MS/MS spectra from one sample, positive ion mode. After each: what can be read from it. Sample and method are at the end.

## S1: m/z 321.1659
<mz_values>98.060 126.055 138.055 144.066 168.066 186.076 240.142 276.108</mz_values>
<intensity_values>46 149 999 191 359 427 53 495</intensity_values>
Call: The ion is C13H25N2O7+. Eluted at 0.5 min.
Peaks: m/z 98.060 C5H8NO+; m/z 126.055 C6H8NO2+ loss of C7H17NO5; m/z 138.055 C7H8NO2+ loss of C6H17NO5; m/z 144.066 C6H10NO3+ loss of C7H15NO4; m/z 168.066 C8H10NO3+ loss of C5H15NO4; m/z 186.076 C8H12NO4+ loss of C5H13NO3; m/z 276.108 C11H18NO7+ loss of C2H7N

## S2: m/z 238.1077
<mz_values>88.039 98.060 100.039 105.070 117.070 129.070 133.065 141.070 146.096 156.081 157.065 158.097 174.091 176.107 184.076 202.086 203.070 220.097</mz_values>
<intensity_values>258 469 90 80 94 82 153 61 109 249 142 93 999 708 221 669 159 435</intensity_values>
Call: Ion C12H16NO4+, likely [M+H]+ of C12H15NO4; structure open. Eluted at 0.5 min.
Peaks: m/z 88.039 C3H6NO2+ loss of C9H10O2; m/z 98.060 C5H8NO+ loss of C7H8O3; m/z 100.039 C4H6NO2+ loss of C8H10O2; m/z 105.070 C8H9+ loss of C4H7NO4; m/z 117.070 C9H9+ loss of C3H7NO4; m/z 129.070 C10H9+ loss of C2H7NO4; m/z 133.065 C9H9O+ loss of C3H7NO3; m/z 141.070 C11H9+ loss of CH7NO4; m/z 146.096 C10H12N+ loss of C2H4O4; m/z 156.081 C11H10N+ loss of CH6O4; m/z 157.065 C11H9O+ loss of CH7NO3; m/z 158.097 C11H12N+ loss of CH4O4; m/z 174.091 C11H12NO+ loss of CH2O2 + H2O; m/z 176.107 C11H14NO+ loss of CH2O3; m/z 184.076 C12H10NO+ loss of 3 H2O; m/z 202.086 C12H12NO2+ loss of 2 H2O; m/z 203.070 C12H11O3+ loss of H2O + NH3; m/z 220.097 C12H14NO3+ loss of H2O

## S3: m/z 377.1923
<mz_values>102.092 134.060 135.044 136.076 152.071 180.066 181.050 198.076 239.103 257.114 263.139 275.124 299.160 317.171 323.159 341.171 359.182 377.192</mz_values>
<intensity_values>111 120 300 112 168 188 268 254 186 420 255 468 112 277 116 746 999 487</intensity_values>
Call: Ion C16H29N2O8+, likely [M+H]+ of C16H28N2O8; structure open. Eluted at 0.5 min.
Peaks: m/z 102.092 C5H12NO+; m/z 134.060 C8H8NO+; m/z 135.044 C8H7O2+; m/z 136.076 C8H10NO+; m/z 152.071 C8H10NO2+; m/z 180.066 C9H10NO3+ loss of C7H19NO5; m/z 181.050 C9H9O4+ loss of C7H20N2O4; m/z 198.076 C9H12NO4+ loss of C7H17NO4; m/z 257.114 C11H17N2O5+ loss of C5H12O3; m/z 263.139 C14H19N2O3+ loss of C2H10O5; m/z 275.124 C11H19N2O6+ loss of C5H10O2; m/z 299.160 C14H23N2O5+ loss of C2H6O3; m/z 317.171 C14H25N2O6+ loss of C2H4O2; m/z 323.159 C16H23N2O5+ loss of 3 H2O; m/z 341.171 C16H25N2O6+ loss of 2 H2O; m/z 359.182 C16H27N2O7+ loss of H2O; m/z 377.192 C16H29N2O8+ precursor

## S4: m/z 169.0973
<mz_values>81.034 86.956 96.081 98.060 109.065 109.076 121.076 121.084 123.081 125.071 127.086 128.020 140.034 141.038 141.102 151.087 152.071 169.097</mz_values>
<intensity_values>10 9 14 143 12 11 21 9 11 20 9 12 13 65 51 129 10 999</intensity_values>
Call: The ion is C8H13N2O2+. Eluted at 0.5 min.
Peaks: m/z 81.034 C5H5O+ loss of C3H8N2O; m/z 96.081 C6H10N+ loss of C2H3NO2; m/z 98.060 C5H8NO+ loss of C3H5NO; m/z 109.065 C7H9O+ loss of CH4N2O; m/z 109.076 C6H9N2+ loss of C2H4O2; m/z 121.076 C7H9N2+ loss of CH4O2; m/z 125.071 C6H9N2O+ loss of C2H4O; m/z 127.086 C6H11N2O+ loss of C2H2O; m/z 141.102 C7H13N2O+ loss of CO; m/z 151.087 C8H11N2O+ loss of H2O; m/z 152.071 C8H10NO2+ loss of NH3; m/z 169.097 C8H13N2O2+ precursor

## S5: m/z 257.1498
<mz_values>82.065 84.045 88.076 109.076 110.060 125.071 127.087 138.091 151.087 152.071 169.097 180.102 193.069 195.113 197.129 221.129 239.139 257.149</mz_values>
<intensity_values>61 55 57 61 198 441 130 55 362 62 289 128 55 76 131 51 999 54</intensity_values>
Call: The ion is C12H21N2O4+. This ion alone may not settle the call. Eluted at 0.6 min.
Peaks: m/z 82.065 C5H8N+ loss of C7H13NO4; m/z 84.045 C4H6NO+ loss of C8H15NO3; m/z 88.076 C4H10NO+ loss of C8H11NO3; m/z 109.076 C6H9N2+ loss of C6H12O4; m/z 110.060 C6H8NO+ loss of C6H13NO3; m/z 125.071 C6H9N2O+ loss of C6H12O3; m/z 127.087 C6H11N2O+ loss of C6H10O3; m/z 138.091 C8H12NO+ loss of C4H9NO3; m/z 151.087 C8H11N2O+ loss of C4H10O3; m/z 152.071 C8H10NO2+ loss of C4H11NO2; m/z 169.097 C8H13N2O2+ loss of C4H8O2; m/z 180.102 C10H14NO2+ loss of C2H7NO2; m/z 195.113 C10H15N2O2+ loss of C2H6O2; m/z 197.129 C10H17N2O2+ loss of C2H4O2; m/z 221.129 C12H17N2O2+ loss of 2 H2O; m/z 239.139 C12H19N2O3+ loss of H2O; m/z 257.149 C12H21N2O4+ precursor

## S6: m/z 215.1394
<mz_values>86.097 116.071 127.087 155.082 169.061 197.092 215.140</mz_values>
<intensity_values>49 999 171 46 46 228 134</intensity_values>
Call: Ion C10H19N2O3+, likely [M+H]+ of C10H18N2O3; structure open. Eluted at 0.6 min.
Peaks: m/z 86.097 C5H12N+ loss of C5H7NO3; m/z 116.071 C5H10NO2+ loss of C5H9NO; m/z 127.087 C6H11N2O+ loss of C4H8O2; m/z 155.082 C7H11N2O2+ loss of C3H8O; m/z 215.140 C10H19N2O3+ precursor

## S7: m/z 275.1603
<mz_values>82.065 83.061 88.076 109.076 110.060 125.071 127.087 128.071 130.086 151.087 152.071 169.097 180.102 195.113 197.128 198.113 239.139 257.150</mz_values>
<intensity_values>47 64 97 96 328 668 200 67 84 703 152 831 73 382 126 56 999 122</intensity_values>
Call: Ion C12H23N2O5+, likely [M+H]+ of C12H22N2O5; structure open. Eluted at 0.6 min.
Peaks: m/z 82.065 C5H8N+ loss of C7H15NO5; m/z 83.061 C4H7N2+ loss of C8H16O5; m/z 88.076 C4H10NO+ loss of C8H13NO4; m/z 109.076 C6H9N2+ loss of C6H14O5; m/z 110.060 C6H8NO+ loss of C6H15NO4; m/z 125.071 C6H9N2O+ loss of C6H14O4; m/z 127.087 C6H11N2O+ loss of C6H12O4; m/z 128.071 C6H10NO2+ loss of C6H13NO3; m/z 130.086 C6H12NO2+ loss of C6H11NO3; m/z 151.087 C8H11N2O+ loss of C4H12O4; m/z 169.097 C8H13N2O2+ loss of C4H10O3; m/z 180.102 C10H14NO2+ loss of C2H9NO3; m/z 195.113 C10H15N2O2+ loss of C2H8O3; m/z 197.128 C10H17N2O2+ loss of C2H6O3; m/z 198.113 C10H16NO3+ loss of C2H7NO2; m/z 239.139 C12H19N2O3+ loss of 2 H2O; m/z 257.150 C12H21N2O4+ loss of H2O

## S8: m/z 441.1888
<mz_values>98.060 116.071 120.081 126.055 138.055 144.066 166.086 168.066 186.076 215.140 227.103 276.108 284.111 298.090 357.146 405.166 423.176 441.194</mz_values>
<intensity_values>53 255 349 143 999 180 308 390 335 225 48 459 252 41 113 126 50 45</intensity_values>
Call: Ion C20H29N2O9+, likely [M+H]+ of C20H28N2O9; structure open. Eluted at 0.6 min.
Peaks: m/z 98.060 C5H8NO+; m/z 116.071 C5H10NO2+; m/z 120.081 C8H10N+; m/z 126.055 C6H8NO2+; m/z 138.055 C7H8NO2+; m/z 144.066 C6H10NO3+; m/z 166.086 C9H12NO2+; m/z 168.066 C8H10NO3+; m/z 186.076 C8H12NO4+; m/z 215.140 C10H19N2O3+; m/z 227.103 C10H15N2O4+; m/z 276.108 C11H18NO7+ loss of C9H11NO2; m/z 357.146 C19H21N2O5+ loss of CH8O4; m/z 405.166 C20H25N2O7+ loss of 2 H2O; m/z 423.176 C20H27N2O8+ loss of H2O

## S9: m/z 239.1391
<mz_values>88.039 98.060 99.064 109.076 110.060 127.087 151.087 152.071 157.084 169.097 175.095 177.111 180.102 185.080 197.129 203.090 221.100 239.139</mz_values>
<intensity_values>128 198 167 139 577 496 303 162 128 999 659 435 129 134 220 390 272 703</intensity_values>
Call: The ion is C12H19N2O3+. Eluted at 0.6 min.
Peaks: m/z 88.039 C3H6NO2+ loss of C9H13NO; m/z 98.060 C5H8NO+ loss of C7H11NO2; m/z 109.076 C6H9N2+ loss of C6H10O3; m/z 110.060 C6H8NO+ loss of C6H11NO2; m/z 127.087 C6H11N2O+ loss of C6H8O2; m/z 151.087 C8H11N2O+ loss of C4H8O2; m/z 152.071 C8H10NO2+ loss of C4H9NO; m/z 169.097 C8H13N2O2+ loss of C4H6O; m/z 180.102 C10H14NO2+ loss of C2H5NO; m/z 197.129 C10H17N2O2+ loss of C2H2O; m/z 239.139 C12H19N2O3+ precursor

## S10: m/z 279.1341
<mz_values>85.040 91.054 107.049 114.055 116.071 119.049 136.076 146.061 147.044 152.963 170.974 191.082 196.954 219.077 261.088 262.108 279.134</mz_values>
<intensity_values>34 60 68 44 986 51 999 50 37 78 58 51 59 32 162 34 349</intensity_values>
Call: Tentative: tyrosyl-proline (C14H18N2O4, [M+H]+), NC(Cc1ccc(O)cc1)C(=O)N1CCCC1C(=O)O, or a close isomer. Eluted at 0.6 min.
Peaks: m/z 91.054 C7H7+ loss of C7H12N2O4; m/z 114.055 C5H8NO2+ loss of C9H11NO2; m/z 116.071 C5H10NO2+ loss of C9H9NO2; m/z 119.049 C8H7O+ loss of C6H12N2O3; m/z 136.076 C8H10NO+ loss of C6H9NO3; m/z 147.044 C9H7O2+ loss of C5H12N2O2; m/z 262.108 C14H16NO4+ loss of NH3; m/z 279.134 C14H19N2O4+ precursor

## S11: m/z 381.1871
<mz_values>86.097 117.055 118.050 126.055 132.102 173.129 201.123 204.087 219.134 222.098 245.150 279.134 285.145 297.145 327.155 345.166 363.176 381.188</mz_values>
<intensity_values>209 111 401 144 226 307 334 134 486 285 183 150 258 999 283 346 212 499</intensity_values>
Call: Ion C15H29N2O9+, likely [M+H]+ of C15H28N2O9; structure open. Class: Carboxylic acids and derivatives. Eluted at 0.6 min.
Peaks: m/z 86.097 C5H12N+; m/z 117.055 C5H9O3+; m/z 118.050 C4H8NO3+; m/z 126.055 C6H8NO2+; m/z 132.102 C6H14NO2+; m/z 173.129 C8H17N2O2+; m/z 201.123 C9H17N2O3+ loss of C6H12O6; m/z 204.087 C8H14NO5+ loss of C7H15NO4; m/z 219.134 C9H19N2O4+ loss of C6H10O5; m/z 222.098 C8H16NO6+ loss of C7H13NO3; m/z 245.150 C11H21N2O4+ loss of C4H8O5; m/z 279.134 C14H19N2O4+ loss of CH10O5; m/z 285.145 C13H21N2O5+ loss of C2H8O4; m/z 297.145 C14H21N2O5+ loss of CH8O4; m/z 327.155 C15H23N2O6+ loss of 3 H2O; m/z 345.166 C15H25N2O7+ loss of 2 H2O; m/z 363.176 C15H27N2O8+ loss of H2O; m/z 381.188 C15H29N2O9+ precursor
Structure candidates for C15H28N2O9 [M+H]+, most likely first: CC(C)CC(NC(=O)C(CO)NCC(=O)C(O)C(O)C(O)CO)C(=O)O (in silico) (0.10); other (0.90)

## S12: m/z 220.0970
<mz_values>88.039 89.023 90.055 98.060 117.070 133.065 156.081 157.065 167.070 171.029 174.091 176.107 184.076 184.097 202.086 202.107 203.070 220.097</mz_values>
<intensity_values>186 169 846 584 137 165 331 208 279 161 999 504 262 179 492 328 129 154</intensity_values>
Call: The ion is C12H14NO3+. Eluted at 0.6 min.
Peaks: m/z 88.039 C3H6NO2+ loss of C9H8O; m/z 89.023 C3H5O3+ loss of C9H9N; m/z 90.055 C3H8NO2+ loss of C9H6O; m/z 98.060 C5H8NO+ loss of C7H6O2; m/z 117.070 C9H9+ loss of C3H5NO3; m/z 133.065 C9H9O+ loss of C3H5NO2; m/z 156.081 C11H10N+ loss of CH2O2 + H2O; m/z 157.065 C11H9O+ loss of CH5NO2; m/z 167.070 C9H11O3+ loss of C3H3N; m/z 174.091 C11H12NO+ loss of CH2O2; m/z 176.107 C11H14NO+ loss of CO2; m/z 184.076 C12H10NO+ loss of 2 H2O; m/z 202.086 C12H12NO2+ loss of H2O; m/z 203.070 C12H11O3+ loss of NH3; m/z 220.097 C12H14NO3+ precursor

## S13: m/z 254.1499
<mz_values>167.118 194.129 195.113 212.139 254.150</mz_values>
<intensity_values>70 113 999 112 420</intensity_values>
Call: Ion C12H20N3O3+, likely [M+H]+ of C12H19N3O3; structure open. Eluted at 0.6 min.
Peaks: m/z 167.118 C9H15N2O+ loss of C3H5NO2; m/z 194.129 C10H16N3O+ loss of C2H4O2; m/z 195.113 C10H15N2O2+ loss of C2H5NO; m/z 212.139 C10H18N3O2+ loss of C2H2O; m/z 254.150 C12H20N3O3+ precursor
Structure candidates for C12H19N3O3 [M+H]+, most likely first: CC(=O)NCCCC1NC(=O)C2CCCN2C1=O (in silico) (0.22); other (0.78)

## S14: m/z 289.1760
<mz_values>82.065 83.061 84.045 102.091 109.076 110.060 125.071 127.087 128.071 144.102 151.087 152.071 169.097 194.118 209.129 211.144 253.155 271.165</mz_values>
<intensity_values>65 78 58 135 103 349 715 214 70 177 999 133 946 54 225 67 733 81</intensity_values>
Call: Ion C13H25N2O5+, likely [M+H]+ of C13H24N2O5; structure open. Class: Organooxygen compounds. Eluted at 0.7 min.
Peaks: m/z 82.065 C5H8N+; m/z 83.061 C4H7N2+; m/z 84.045 C4H6NO+; m/z 102.091 C5H12NO+ loss of C8H13NO4; m/z 109.076 C6H9N2+ loss of C7H16O5; m/z 110.060 C6H8NO+ loss of C7H17NO4; m/z 125.071 C6H9N2O+ loss of C7H16O4; m/z 127.087 C6H11N2O+ loss of C7H14O4; m/z 128.071 C6H10NO2+ loss of C7H15NO3; m/z 144.102 C7H14NO2+ loss of C6H11NO3; m/z 151.087 C8H11N2O+ loss of C5H14O4; m/z 152.071 C8H10NO2+ loss of C5H15NO3; m/z 169.097 C8H13N2O2+ loss of C5H12O3; m/z 194.118 C11H16NO2+ loss of C2H9NO3; m/z 209.129 C11H17N2O2+ loss of C2H8O3; m/z 211.144 C11H19N2O2+ loss of C2H6O3; m/z 253.155 C13H21N2O3+ loss of 2 H2O; m/z 271.165 C13H23N2O4+ loss of H2O

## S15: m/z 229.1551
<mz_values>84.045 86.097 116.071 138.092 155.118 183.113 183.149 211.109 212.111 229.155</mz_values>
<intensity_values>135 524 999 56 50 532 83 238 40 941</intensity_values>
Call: Ion C11H21N2O3+, likely [M+H]+ of C11H20N2O3; structure open. Eluted at 0.8 min.
Peaks: m/z 84.045 C4H6NO+ loss of C7H15NO2; m/z 86.097 C5H12N+ loss of C6H9NO3; m/z 116.071 C5H10NO2+ loss of C6H11NO; m/z 138.092 C8H12NO+ loss of C3H9NO2; m/z 155.118 C8H15N2O+ loss of C3H6O2; m/z 183.113 C9H15N2O2+ loss of C2H6O; m/z 183.149 C10H19N2O+ loss of CH2O2; m/z 229.155 C11H21N2O3+ precursor

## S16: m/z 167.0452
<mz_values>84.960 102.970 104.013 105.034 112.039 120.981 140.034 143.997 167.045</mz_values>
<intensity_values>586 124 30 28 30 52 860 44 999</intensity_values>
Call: Ion C7H7N2O3+, likely [M+H]+ of C7H6N2O3; structure open. Class: Pyridines and derivatives. Eluted at 0.8 min.
Peaks: m/z 140.034 C6H6NO3+ loss of HCN; m/z 167.045 C7H7N2O3+ precursor
Structure candidates for C7H6N2O3 [M+H]+, most likely first: 6-carbamoylpyridine-2-carboxylic acid, NC(=O)c1cccc(C(=O)O)n1 (0.12); 2-carbamoylpyridine-4-carboxylic acid, NC(=O)c1cc(C(=O)O)ccn1 (0.08); other (0.80)

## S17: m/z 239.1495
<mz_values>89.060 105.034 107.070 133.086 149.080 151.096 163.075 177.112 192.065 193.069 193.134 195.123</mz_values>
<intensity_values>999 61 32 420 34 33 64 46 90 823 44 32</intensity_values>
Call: The ion is C10H23O6+. May be an in-source fragment. Eluted at 1.0 min.
Peaks: m/z 89.060 C4H9O2+ loss of C6H14O4; m/z 105.034 C7H5O+ loss of C3H18O5; m/z 133.086 C6H13O3+ loss of C4H10O3; m/z 177.112 C8H17O4+ loss of C2H6O2

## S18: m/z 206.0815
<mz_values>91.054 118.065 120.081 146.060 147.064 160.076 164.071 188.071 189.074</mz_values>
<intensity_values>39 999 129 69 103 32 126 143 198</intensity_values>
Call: Ion C11H12NO3+, likely [M+H]+ of C11H11NO3; structure open. Eluted at 1.0 min.
Peaks: m/z 118.065 C8H8N+ loss of C3H4O3; m/z 120.081 C8H10N+ loss of C3H2O3; m/z 146.060 C9H8NO+ loss of C2H4O2; m/z 164.071 C9H10NO2+ loss of C2H2O; m/z 188.071 C11H10NO2+ loss of H2O
Structure candidates, most likely first: 2-acetamido-3-phenylprop-2-enoic acid, CC(=O)NC(=Cc1ccccc1)C(=O)O as [M+H]+ (0.16); 2-acetamido-3-hydroxy-3-phenylpropanoic acid, CC(=O)NC(C(=O)O)C(O)c1ccccc1 as [M+H-H2O]+ (0.04); 3-acetamido-2-phenylprop-2-enoic acid, CC(=O)NC=C(C(=O)O)c1ccccc1 as [M+H]+ (0.03); other (0.77)

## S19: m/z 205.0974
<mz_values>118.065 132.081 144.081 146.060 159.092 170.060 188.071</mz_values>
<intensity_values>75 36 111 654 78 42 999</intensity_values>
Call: Neutral formula C11H12N2O2 ([M+H]+); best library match Tryptophan, SMILES NC(Cc1c[nH]c2ccccc12)C(=O)O. Alternative with the same formula: O=C(O)CNCc1c[nH]c2ccccc12. Eluted at 1.0 min.
Peaks: m/z 118.065 C8H8N+ loss of C3H5NO2; m/z 132.081 C9H10N+ loss of C2H3NO2; m/z 144.081 C10H10N+ loss of CH3NO2; m/z 146.060 C9H8NO+ loss of C2H5NO; m/z 159.092 C10H11N2+ loss of CH2O2; m/z 170.060 C11H8NO+ loss of H2O + NH3; m/z 188.071 C11H10NO2+ loss of NH3

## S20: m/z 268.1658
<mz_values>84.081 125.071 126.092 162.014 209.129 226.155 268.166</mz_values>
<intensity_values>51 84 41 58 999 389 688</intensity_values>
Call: Ion C13H22N3O3+, likely [M+H]+ of C13H21N3O3; structure open. Eluted at 1.1 min.
Peaks: m/z 84.081 C5H10N+ loss of C8H12N2O3; m/z 125.071 C6H9N2O+ loss of C7H13NO2; m/z 126.092 C7H12NO+ loss of C6H10N2O2; m/z 209.129 C11H17N2O2+ loss of C2H5NO; m/z 226.155 C11H20N3O2+ loss of C2H2O; m/z 268.166 C13H22N3O3+ precursor
Structure candidates for C13H21N3O3 [M+H]+, most likely first: CC(=O)NCCCCC1NC(=O)C2CCCN2C1=O (in silico) (0.21); other (0.79)

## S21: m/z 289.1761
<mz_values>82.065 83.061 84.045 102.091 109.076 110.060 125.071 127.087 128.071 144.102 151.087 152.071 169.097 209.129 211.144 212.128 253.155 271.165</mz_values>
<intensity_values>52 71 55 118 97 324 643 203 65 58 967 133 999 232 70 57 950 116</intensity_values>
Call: The ion is C13H25N2O5+. Eluted at 1.1 min.
Peaks: m/z 82.065 C5H8N+; m/z 83.061 C4H7N2+; m/z 84.045 C4H6NO+; m/z 102.091 C5H12NO+ loss of C8H13NO4; m/z 109.076 C6H9N2+ loss of C7H16O5; m/z 110.060 C6H8NO+ loss of C7H17NO4; m/z 125.071 C6H9N2O+ loss of C7H16O4; m/z 127.087 C6H11N2O+ loss of C7H14O4; m/z 128.071 C6H10NO2+ loss of C7H15NO3; m/z 144.102 C7H14NO2+ loss of C6H11NO3; m/z 151.087 C8H11N2O+ loss of C5H14O4; m/z 152.071 C8H10NO2+ loss of C5H15NO3; m/z 169.097 C8H13N2O2+ loss of C5H12O3; m/z 209.129 C11H17N2O2+ loss of C2H8O3; m/z 211.144 C11H19N2O2+ loss of C2H6O3; m/z 212.128 C11H18NO3+ loss of C2H7NO2; m/z 253.155 C13H21N2O3+ loss of 2 H2O; m/z 271.165 C13H23N2O4+ loss of H2O

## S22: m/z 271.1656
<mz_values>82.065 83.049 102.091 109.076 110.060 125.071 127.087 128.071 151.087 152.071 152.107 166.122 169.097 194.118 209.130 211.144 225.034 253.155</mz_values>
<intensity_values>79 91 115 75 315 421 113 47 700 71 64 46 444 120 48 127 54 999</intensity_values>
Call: The ion is C13H23N2O4+. Eluted at 1.1 min.
Peaks: m/z 82.065 C5H8N+ loss of C8H15NO4; m/z 83.049 C5H7O+ loss of C8H16N2O3; m/z 102.091 C5H12NO+ loss of C8H11NO3; m/z 109.076 C6H9N2+ loss of C7H14O4; m/z 110.060 C6H8NO+ loss of C7H15NO3; m/z 125.071 C6H9N2O+ loss of C7H14O3; m/z 127.087 C6H11N2O+ loss of C7H12O3; m/z 128.071 C6H10NO2+ loss of C7H13NO2; m/z 151.087 C8H11N2O+ loss of C5H12O3; m/z 152.071 C8H10NO2+ loss of C5H13NO2; m/z 152.107 C9H14NO+ loss of C4H9NO3; m/z 166.122 C10H16NO+ loss of C3H7NO3; m/z 169.097 C8H13N2O2+ loss of C5H10O2; m/z 194.118 C11H16NO2+ loss of C2H7NO2; m/z 211.144 C11H19N2O2+ loss of C2H4O2; m/z 253.155 C13H21N2O3+ loss of H2O

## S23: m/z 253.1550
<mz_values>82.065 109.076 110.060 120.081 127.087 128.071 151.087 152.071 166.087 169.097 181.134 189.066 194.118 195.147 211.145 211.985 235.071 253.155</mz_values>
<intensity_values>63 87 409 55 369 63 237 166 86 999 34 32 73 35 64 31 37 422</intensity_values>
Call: The ion is C13H21N2O3+. Eluted at 1.1 min.
Peaks: m/z 82.065 C5H8N+ loss of C8H13NO3; m/z 109.076 C6H9N2+ loss of C7H12O3; m/z 110.060 C6H8NO+ loss of C7H13NO2; m/z 120.081 C8H10N+ loss of C5H11NO3; m/z 127.087 C6H11N2O+ loss of C7H10O2; m/z 128.071 C6H10NO2+ loss of C7H11NO; m/z 151.087 C8H11N2O+ loss of C5H10O2; m/z 152.071 C8H10NO2+ loss of C5H11NO; m/z 166.087 C9H12NO2+ loss of C4H9NO; m/z 169.097 C8H13N2O2+ loss of C5H8O; m/z 194.118 C11H16NO2+ loss of C2H5NO; m/z 211.145 C11H19N2O2+ loss of C2H2O; m/z 253.155 C13H21N2O3+ precursor

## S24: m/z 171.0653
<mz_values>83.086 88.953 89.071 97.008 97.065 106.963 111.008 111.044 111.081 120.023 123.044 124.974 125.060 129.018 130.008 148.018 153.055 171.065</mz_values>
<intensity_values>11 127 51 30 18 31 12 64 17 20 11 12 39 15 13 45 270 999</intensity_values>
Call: Ion C8H11O4+, likely [M+H]+ of C8H10O4; structure open. Eluted at 1.2 min.
Peaks: m/z 83.086 C6H11+ loss of C2O4; m/z 97.065 C6H9O+ loss of C2H2O3; m/z 111.008 C5H3O3+ loss of C3H8O; m/z 111.044 C6H7O2+ loss of C2H4O2; m/z 125.060 C7H9O2+ loss of CH2O2; m/z 129.018 C5H5O4+ loss of C3H6; m/z 153.055 C8H9O3+ loss of H2O; m/z 171.065 C8H11O4+ precursor

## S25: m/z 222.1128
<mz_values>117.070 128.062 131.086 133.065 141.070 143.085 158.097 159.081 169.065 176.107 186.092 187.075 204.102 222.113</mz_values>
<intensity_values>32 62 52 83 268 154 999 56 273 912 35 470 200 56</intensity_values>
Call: Ion C12H16NO3+, likely [M+H]+ of C12H15NO3; structure open. Eluted at 1.3 min.
Peaks: m/z 131.086 C10H11+ loss of C2H5NO3; m/z 133.065 C9H9O+ loss of C3H7NO2; m/z 141.070 C11H9+ loss of CH7NO3; m/z 143.085 C11H11+ loss of CH5NO3; m/z 158.097 C11H12N+ loss of CH2O2 + H2O; m/z 159.081 C11H11O+ loss of CH5NO2; m/z 169.065 C12H9O+ loss of 2 H2O + NH3; m/z 176.107 C11H14NO+ loss of CH2O2; m/z 187.075 C12H11O2+ loss of H2O + NH3; m/z 204.102 C12H14NO2+ loss of H2O; m/z 222.113 C12H16NO3+ precursor

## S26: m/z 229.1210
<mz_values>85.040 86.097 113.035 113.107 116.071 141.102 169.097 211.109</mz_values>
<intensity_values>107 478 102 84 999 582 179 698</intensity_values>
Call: The ion is C10H17N2O4+. Class: Carboxylic acids and derivatives. Eluted at 1.4 min.
Peaks: m/z 85.040 C3H5N2O+ loss of C7H12O3; m/z 86.097 C5H12N+ loss of C5H5NO4; m/z 113.035 C4H5N2O2+ loss of C6H12O2; m/z 113.107 C6H13N2+ loss of C4H4O4; m/z 116.071 C5H10NO2+ loss of C5H7NO2; m/z 141.102 C7H13N2O+ loss of C3H4O3; m/z 169.097 C8H13N2O2+ loss of C2H4O2; m/z 211.109 C10H15N2O3+ loss of H2O

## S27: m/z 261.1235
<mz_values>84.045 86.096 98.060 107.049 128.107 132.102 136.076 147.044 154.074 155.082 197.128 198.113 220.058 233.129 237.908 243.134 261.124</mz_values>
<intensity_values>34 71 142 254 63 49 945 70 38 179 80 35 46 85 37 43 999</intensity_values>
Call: Formula C14H16N2O3, ion [M+H]+. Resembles cyclo(tyrosyl-prolyl) (O=C1C(Cc2ccc(O)cc2)N=C(O)C2CCCN12) but not peak for peak; possibly an isomer. Eluted at 1.5 min.
Peaks: m/z 98.060 C5H8NO+ loss of C9H9NO2; m/z 107.049 C7H7O+ loss of C7H10N2O2; m/z 136.076 C8H10NO+ loss of C6H7NO2; m/z 147.044 C9H7O2+ loss of C5H10N2O; m/z 155.082 C7H11N2O2+ loss of C7H6O; m/z 233.129 C13H17N2O2+ loss of CO; m/z 261.124 C14H17N2O3+ precursor

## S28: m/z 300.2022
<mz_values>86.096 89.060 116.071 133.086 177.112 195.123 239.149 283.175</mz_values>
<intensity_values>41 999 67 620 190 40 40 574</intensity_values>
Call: [M+NH4]+ of C12H26O7: Hexaethylene glycol, OCCOCCOCCOCCOCCOCCO. Class: Organooxygen compounds. Eluted at 1.6 min.
Peaks: m/z 89.060 C4H9O2+; m/z 133.086 C6H13O3+ loss of C6H17NO4; m/z 195.123 C8H19O5+ loss of C4H11NO2; m/z 283.175 C12H27O7+ loss of NH3
Structure candidates for C12H26O7 [M+NH4]+, most likely first: Hexaethylene glycol, OCCOCCOCCOCCOCCOCCO (0.94); other (0.06)

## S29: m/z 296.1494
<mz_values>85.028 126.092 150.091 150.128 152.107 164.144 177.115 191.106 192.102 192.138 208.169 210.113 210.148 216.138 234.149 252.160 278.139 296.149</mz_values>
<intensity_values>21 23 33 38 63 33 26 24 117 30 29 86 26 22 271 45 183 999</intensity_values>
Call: Ion C15H22NO5+, likely [M+H]+ of C15H21NO5; structure open. Eluted at 1.6 min.
Peaks: m/z 85.028 C4H5O2+; m/z 126.092 C7H12NO+ loss of C8H10O4; m/z 150.091 C9H12NO+ loss of C6H10O4; m/z 150.128 C10H16N+ loss of C5H6O5; m/z 152.107 C9H14NO+ loss of C6H8O4; m/z 164.144 C11H18N+ loss of C4H4O5; m/z 191.106 C12H15O2+ loss of C3H7NO3; m/z 192.102 C11H14NO2+ loss of C4H8O3; m/z 192.138 C12H18NO+ loss of C3H4O4; m/z 208.169 C13H22NO+ loss of C2O4; m/z 210.113 C11H16NO3+ loss of C4H6O2; m/z 210.148 C12H20NO2+ loss of C3H2O3; m/z 216.138 C14H18NO+ loss of CH4O4; m/z 234.149 C14H20NO2+ loss of CH2O3; m/z 252.160 C14H22NO3+ loss of CO2; m/z 278.139 C15H20NO4+ loss of H2O; m/z 296.149 C15H22NO5+ precursor

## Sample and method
Species: Bacillus subtilis
MS platform: Q Exactive
Title: Bacillus-Fungus interaction IV
